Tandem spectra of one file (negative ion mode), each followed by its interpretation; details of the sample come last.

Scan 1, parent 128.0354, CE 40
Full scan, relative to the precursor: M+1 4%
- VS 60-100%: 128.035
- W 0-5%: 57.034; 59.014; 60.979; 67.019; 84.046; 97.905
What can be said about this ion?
The ion is C5H6NO3-. Confidence 0.90. Retention 10.5 min.
Assigned peaks: 128.035 precursor; 84.046 C4H6NO-; 67.019 C4H3O-; 59.014 C2H3O2-; 57.034 C3H5O-

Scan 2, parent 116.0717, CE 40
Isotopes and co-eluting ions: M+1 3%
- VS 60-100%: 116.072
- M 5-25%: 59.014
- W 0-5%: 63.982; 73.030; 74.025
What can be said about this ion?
The ion is C5H10NO2-. Likely class: Carboxylic acids and derivatives. Confidence 1.00. Retention 10.1 min.
Assigned peaks: 116.072 precursor; 74.025 C2H4NO2-; 73.030 C3H5O2-; 59.014 C2H3O2-

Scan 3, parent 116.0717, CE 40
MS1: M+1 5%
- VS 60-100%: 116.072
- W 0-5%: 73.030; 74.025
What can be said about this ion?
The ion is C5H10NO2-. Confidence 0.99. Retention 10.7 min.
Assigned peaks: 116.072 precursor; 74.025 C2H4NO2-; 73.030 C3H5O2-

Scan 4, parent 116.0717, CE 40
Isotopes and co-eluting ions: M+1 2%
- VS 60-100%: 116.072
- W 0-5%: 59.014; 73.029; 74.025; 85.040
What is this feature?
The ion is C5H10NO2-. Likely class: Carboxylic acids and derivatives. Confidence 1.00. Retention 9.7 min.
Assigned peaks: 116.072 precursor; 74.025 C2H4NO2-; 73.029 C3H5O2-; 59.014 C2H3O2-

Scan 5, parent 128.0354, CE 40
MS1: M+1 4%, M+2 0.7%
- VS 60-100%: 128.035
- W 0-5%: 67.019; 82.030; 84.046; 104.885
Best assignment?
The ion is C5H6NO3-. Confidence 1.00. Retention 10.7 min.
Assigned peaks: 128.035 precursor; 84.046 C4H6NO-; 82.030 C4H4NO-; 67.019 C4H3O-

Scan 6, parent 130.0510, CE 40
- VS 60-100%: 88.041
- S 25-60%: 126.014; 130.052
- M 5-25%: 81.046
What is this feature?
The ion is C5H8NO3-. Confidence 0.92. Retention 9.5 min.
Assigned peaks: 130.052 precursor; 88.041 C3H6NO2-

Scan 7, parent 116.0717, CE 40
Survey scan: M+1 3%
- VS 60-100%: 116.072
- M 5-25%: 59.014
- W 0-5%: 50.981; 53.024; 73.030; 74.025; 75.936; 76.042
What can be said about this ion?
The ion is C5H10NO2-. Confidence 1.00. Retention 9.9 min.
Assigned peaks: 116.072 precursor; 74.025 C2H4NO2-; 73.030 C3H5O2-; 59.014 C2H3O2-

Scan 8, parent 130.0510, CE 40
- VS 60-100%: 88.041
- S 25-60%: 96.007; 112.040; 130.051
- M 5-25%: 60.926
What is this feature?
The ion is C5H8NO3-. Confidence 0.98. Retention 10.6 min.
Assigned peaks: 130.051 precursor; 112.040 C5H6NO2-; 88.041 C3H6NO2-

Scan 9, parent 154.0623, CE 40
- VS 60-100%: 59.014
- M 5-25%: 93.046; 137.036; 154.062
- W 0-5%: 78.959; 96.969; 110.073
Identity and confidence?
The ion is C6H8N3O2-. Likely class: Carboxylic acids and derivatives. Confidence 1.00. Retention 10.6 min.
Assigned peaks: 154.062 precursor; 137.036 C6H5N2O2-; 110.073 C5H8N3-; 93.046 C5H5N2-; 59.014 C2H3O2-

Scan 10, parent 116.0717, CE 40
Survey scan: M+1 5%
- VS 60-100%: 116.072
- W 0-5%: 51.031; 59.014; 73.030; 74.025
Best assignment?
The ion is C5H10NO2-. Likely class: Carboxylic acids and derivatives. Confidence 1.00. Retention 9.4 min.
Assigned peaks: 116.072 precursor; 74.025 C2H4NO2-; 73.030 C3H5O2-; 59.014 C2H3O2-

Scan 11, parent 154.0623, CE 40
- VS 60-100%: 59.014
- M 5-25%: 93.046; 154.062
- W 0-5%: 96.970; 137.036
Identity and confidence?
The ion is C6H8N3O2-. Likely class: Carboxylic acids and derivatives. Confidence 0.99. Retention 10.4 min.
Assigned peaks: 154.062 precursor; 137.036 C6H5N2O2-; 93.046 C5H5N2-; 59.014 C2H3O2-

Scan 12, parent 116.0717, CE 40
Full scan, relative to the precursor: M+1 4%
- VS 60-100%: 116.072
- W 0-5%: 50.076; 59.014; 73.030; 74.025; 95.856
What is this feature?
The ion is C5H10NO2-. Confidence 1.00. Retention 10.3 min.
Assigned peaks: 116.072 precursor; 74.025 C2H4NO2-; 73.030 C3H5O2-; 59.014 C2H3O2-

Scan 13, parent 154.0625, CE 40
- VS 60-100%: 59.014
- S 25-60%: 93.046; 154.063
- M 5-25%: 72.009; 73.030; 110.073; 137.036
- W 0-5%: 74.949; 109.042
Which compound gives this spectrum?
The ion is C6H8N3O2-. Likely class: Carboxylic acids and derivatives. Confidence 1.00. Retention 9.4 min.
Assigned peaks: 154.063 precursor; 137.036 C6H5N2O2-; 110.073 C5H8N3-; 109.042 C5H5N2O-; 93.046 C5H5N2-; 73.030 C3H5O2-; 72.009 C2H2NO2-; 59.014 C2H3O2-

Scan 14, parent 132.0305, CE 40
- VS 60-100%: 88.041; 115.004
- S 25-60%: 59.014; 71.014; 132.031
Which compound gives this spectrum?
The ion is C4H6NO4-. Likely class: Carboxylic acids and derivatives. Confidence 1.00. Retention 10.3 min.
Assigned peaks: 132.031 precursor; 115.004 C4H3O4-; 88.041 C3H6NO2-; 71.014 C3H3O2-; 59.014 C2H3O2-

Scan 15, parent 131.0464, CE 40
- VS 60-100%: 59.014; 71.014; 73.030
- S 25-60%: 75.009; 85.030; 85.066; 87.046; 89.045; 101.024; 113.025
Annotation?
C4H7N2O3-; most likely C4H8N2O3 as [M-H]-. No structure assigned. Likely class: Carboxylic acids and derivatives. Confidence 0.98. Retention 9.5 min.
Assigned peaks: 75.009 C2H3O3-; 73.030 C3H5O2-; 71.014 C3H3O2-; 59.014 C2H3O2-

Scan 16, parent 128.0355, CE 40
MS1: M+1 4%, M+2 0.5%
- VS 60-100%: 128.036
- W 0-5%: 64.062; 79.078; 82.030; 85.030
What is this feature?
The ion is C5H6NO3-. Confidence 0.92. Retention 9.0 min.
Assigned peaks: 128.036 precursor; 85.030 C4H5O2-; 82.030 C4H4NO-

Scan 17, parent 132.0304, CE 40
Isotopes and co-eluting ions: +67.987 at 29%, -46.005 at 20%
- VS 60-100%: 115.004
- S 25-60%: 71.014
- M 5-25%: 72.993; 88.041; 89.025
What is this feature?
The ion is C4H6NO4-. Likely class: Carboxylic acids and derivatives. Confidence 1.00. Retention 10.7 min.
Assigned peaks: 115.004 C4H3O4-; 89.025 C3H5O3-; 88.041 C3H6NO2-; 72.993 C2HO3-; 71.014 C3H3O2-

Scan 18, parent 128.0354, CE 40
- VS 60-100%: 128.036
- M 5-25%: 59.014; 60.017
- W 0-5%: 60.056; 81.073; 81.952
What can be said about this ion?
No confident match or formula. Retention 10.3 min.

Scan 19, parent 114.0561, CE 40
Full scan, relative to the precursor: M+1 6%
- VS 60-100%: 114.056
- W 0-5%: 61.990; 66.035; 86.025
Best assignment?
The ion is C5H8NO2-. Confidence 0.96. Retention 10.2 min.
Assigned peaks: 114.056 precursor; 86.025 C3H4NO2-; 66.035 C4H4N-

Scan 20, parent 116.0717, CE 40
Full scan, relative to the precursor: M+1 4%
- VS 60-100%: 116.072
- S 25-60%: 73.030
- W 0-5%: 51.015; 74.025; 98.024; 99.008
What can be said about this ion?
The ion is C5H10NO2-. Likely class: Carboxylic acids and derivatives. Confidence 1.00. Retention 9.0 min.
Assigned peaks: 116.072 precursor; 74.025 C2H4NO2-; 73.030 C3H5O2-

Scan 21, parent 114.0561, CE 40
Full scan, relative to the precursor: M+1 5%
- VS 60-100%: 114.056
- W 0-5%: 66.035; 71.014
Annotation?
C5H8NO2-; most likely C5H9NO2 as [M-H]-. No structure assigned. Confidence 0.99. Retention 10.8 min.
Candidates for C5H9NO2 [M-H]-, with the chance of each: Proline, O=C(O)C1CCCN1: 14%; 4-methylazetidine-2-carboxylic acid, CC1CC(C(=O)O)N1: 11%; 3-aminocyclobutane-1-carboxylic acid, NC1CC(C(=O)O)C1: 8%; 1-methylazetidine-2-carboxylic acid, CN1CCC1C(=O)O: 4%; 2-(ethenylamino)propanoic acid, C=CNC(C)C(=O)O: 4%; none of these: 59%
Assigned peaks: 114.056 precursor; 71.014 C3H3O2-; 66.035 C4H4N-

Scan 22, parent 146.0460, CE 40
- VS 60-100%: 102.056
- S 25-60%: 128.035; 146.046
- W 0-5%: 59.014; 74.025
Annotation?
C5H9NO4, seen as [M-H]-; assigned to glutamic acid, NC(CCC(=O)O)C(=O)O. Likely class: Carboxylic acids and derivatives. Confidence 0.95. Retention 9.2 min.
Candidates for C5H9NO4 [M-H]-, with the chance of each: glutamic acid, NC(CCC(=O)O)C(=O)O: 95%; none of these: 5%
Assigned peaks: 146.046 precursor; 128.035 C5H6NO3-; 102.056 C4H8NO2-; 59.014 C2H3O2- acetate or sugar cross-ring ion

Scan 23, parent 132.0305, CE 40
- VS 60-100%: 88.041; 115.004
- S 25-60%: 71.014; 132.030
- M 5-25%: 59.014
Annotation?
The ion is C4H6NO4-. Likely class: Carboxylic acids and derivatives. Confidence 1.00. Retention 9.5 min.
Assigned peaks: 132.030 precursor; 115.004 C4H3O4-; 88.041 C3H6NO2-; 71.014 C3H3O2-; 59.014 C2H3O2-

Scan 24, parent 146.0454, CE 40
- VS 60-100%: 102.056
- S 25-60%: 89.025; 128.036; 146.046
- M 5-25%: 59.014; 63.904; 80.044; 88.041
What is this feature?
C5H8NO4-; most likely C5H9NO4 as [M-H]-. No structure assigned. Confidence 0.86. Retention 9.5 min.
Candidates for C5H9NO4 [M-H]-, with the chance of each: glutamic acid, NC(CCC(=O)O)C(=O)O: 18%; threo-beta-Methylaspartic acid, CC(C(=O)O)C(N)C(=O)O: 7%; 3-Aminopentanedioic acid, NC(CC(=O)O)CC(=O)O: 4%; none of these: 71%
Assigned peaks: 146.046 precursor; 128.036 C5H6NO3-; 102.056 C4H8NO2-; 89.025 C3H5O3-; 88.041 C3H6NO2-; 59.014 C2H3O2-

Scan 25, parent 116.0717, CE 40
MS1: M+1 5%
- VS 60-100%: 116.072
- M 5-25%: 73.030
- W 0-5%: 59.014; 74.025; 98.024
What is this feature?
The ion is C5H10NO2-. Confidence 1.00. Retention 10.5 min.
Assigned peaks: 116.072 precursor; 74.025 C2H4NO2-; 73.030 C3H5O2-; 59.014 C2H3O2-

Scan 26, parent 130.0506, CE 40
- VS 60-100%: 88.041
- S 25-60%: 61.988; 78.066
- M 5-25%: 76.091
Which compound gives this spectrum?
The ion is C5H8NO3-. Likely class: Carboxylic acids and derivatives. Confidence 0.95. Retention 10.4 min.
Assigned peaks: 88.041 C3H6NO2-

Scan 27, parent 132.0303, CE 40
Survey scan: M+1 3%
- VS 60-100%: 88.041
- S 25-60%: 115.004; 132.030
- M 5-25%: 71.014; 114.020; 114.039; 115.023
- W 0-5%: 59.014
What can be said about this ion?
The ion is C4H6NO4-. Likely class: Carboxylic acids and derivatives. Confidence 1.00. Retention 9.1 min.
Assigned peaks: 132.030 precursor; 115.004 C4H3O4-; 114.020 C4H4NO3-; 88.041 C3H6NO2-; 71.014 C3H3O2-; 59.014 C2H3O2-

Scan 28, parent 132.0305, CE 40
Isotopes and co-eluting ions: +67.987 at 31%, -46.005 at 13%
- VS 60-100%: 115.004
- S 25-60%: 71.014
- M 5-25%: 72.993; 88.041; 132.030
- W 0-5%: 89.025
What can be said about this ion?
The ion is C4H6NO4-. Likely class: Carboxylic acids and derivatives. Confidence 1.00. Retention 10.5 min.
Assigned peaks: 132.030 precursor; 115.004 C4H3O4-; 89.025 C3H5O3-; 88.041 C3H6NO2-; 72.993 C2HO3-; 71.014 C3H3O2-

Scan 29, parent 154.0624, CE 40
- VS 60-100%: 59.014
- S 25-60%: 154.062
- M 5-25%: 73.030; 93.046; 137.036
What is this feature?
The ion is C6H8N3O2-. Likely class: Carboxylic acids and derivatives. Confidence 0.99. Retention 9.6 min.
Assigned peaks: 154.062 precursor; 137.036 C6H5N2O2-; 93.046 C5H5N2-; 73.030 C3H5O2-; 59.014 C2H3O2-

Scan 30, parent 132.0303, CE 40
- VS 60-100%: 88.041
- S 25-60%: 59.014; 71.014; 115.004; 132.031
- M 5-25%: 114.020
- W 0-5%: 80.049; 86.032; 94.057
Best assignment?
The ion is C4H6NO4-. Likely class: Carboxylic acids and derivatives. Confidence 1.00. Retention 9.3 min.
Assigned peaks: 132.031 precursor; 115.004 C4H3O4-; 114.020 C4H4NO3-; 88.041 C3H6NO2-; 71.014 C3H3O2-; 59.014 C2H3O2-

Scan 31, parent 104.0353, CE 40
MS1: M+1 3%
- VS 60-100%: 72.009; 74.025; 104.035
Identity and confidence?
C3H6NO3-; most likely C3H7NO3 as [M-H]-. No structure assigned. Confidence 0.98. Retention 9.2 min.
Candidates for C3H7NO3 [M-H]-, with the chance of each: SERINE, NC(CO)C(=O)O: 48%; 2,3-dihydroxypropanamide, NC(=O)C(O)CO: 12%; none of these: 40%
Assigned peaks: 104.035 precursor; 74.025 C2H4NO2-; 72.009 C2H2NO2-

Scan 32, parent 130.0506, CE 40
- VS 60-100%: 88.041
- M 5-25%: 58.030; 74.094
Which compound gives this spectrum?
The ion is C5H8NO3-. Confidence 0.92. Retention 10.0 min.
Assigned peaks: 88.041 C3H6NO2-; 58.030 C2H4NO-

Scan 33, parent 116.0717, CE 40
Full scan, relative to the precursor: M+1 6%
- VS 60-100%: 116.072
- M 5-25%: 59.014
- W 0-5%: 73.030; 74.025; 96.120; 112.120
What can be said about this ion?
The ion is C5H10NO2-. Confidence 1.00. Retention 9.6 min.
Assigned peaks: 116.072 precursor; 74.025 C2H4NO2-; 73.030 C3H5O2-; 59.014 C2H3O2-

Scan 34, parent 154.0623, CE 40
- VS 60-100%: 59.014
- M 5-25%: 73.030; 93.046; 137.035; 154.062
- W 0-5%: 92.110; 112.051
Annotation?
The ion is C6H8N3O2-. Likely class: Carboxylic acids and derivatives. Confidence 0.99. Retention 9.8 min.
Assigned peaks: 154.062 precursor; 137.035 C6H5N2O2-; 93.046 C5H5N2-; 73.030 C3H5O2-; 59.014 C2H3O2-

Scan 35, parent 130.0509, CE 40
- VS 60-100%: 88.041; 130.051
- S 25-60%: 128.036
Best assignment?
The ion is C5H8NO3-. Likely class: Carboxylic acids and derivatives. Confidence 1.00. Retention 9.3 min.
Assigned peaks: 130.051 precursor; 88.041 C3H6NO2-

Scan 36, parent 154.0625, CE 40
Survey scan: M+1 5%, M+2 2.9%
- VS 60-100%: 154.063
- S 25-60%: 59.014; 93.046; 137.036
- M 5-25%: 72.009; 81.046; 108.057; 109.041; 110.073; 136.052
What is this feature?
Putatively histidine (C6H9N3O2, [M-H]-): NC(Cc1cnc[nH]1)C(=O)O. Retention 9.2 min.
Assigned peaks: 154.063 precursor; 137.036 C6H5N2O2-; 136.052 C6H6N3O-; 110.073 C5H8N3-; 109.041 C5H5N2O-; 108.057 C5H6N3-; 93.046 C5H5N2-; 81.046 C4H5N2- (*Cc1cnc[nH]1); 72.009 C2H2NO2-

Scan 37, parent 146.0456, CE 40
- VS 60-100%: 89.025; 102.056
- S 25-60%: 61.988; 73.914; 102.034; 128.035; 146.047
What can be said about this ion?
The ion is C5H8NO4-. Confidence 0.92. Retention 10.0 min.
Assigned peaks: 146.047 precursor; 128.035 C5H6NO3-; 102.056 C4H8NO2-; 89.025 C3H5O3-

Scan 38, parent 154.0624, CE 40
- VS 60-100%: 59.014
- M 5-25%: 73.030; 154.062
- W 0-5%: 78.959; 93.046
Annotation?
The ion is C6H8N3O2-. Likely class: Carboxylic acids and derivatives. Confidence 0.99. Retention 10.2 min.
Assigned peaks: 154.062 precursor; 93.046 C5H5N2-; 73.030 C3H5O2-; 59.014 C2H3O2-

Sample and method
Species: Mus musculus
Instrument: Thermo Q Exactive Orbitrap
Genotype: control (Arg1fl/fl)
Material: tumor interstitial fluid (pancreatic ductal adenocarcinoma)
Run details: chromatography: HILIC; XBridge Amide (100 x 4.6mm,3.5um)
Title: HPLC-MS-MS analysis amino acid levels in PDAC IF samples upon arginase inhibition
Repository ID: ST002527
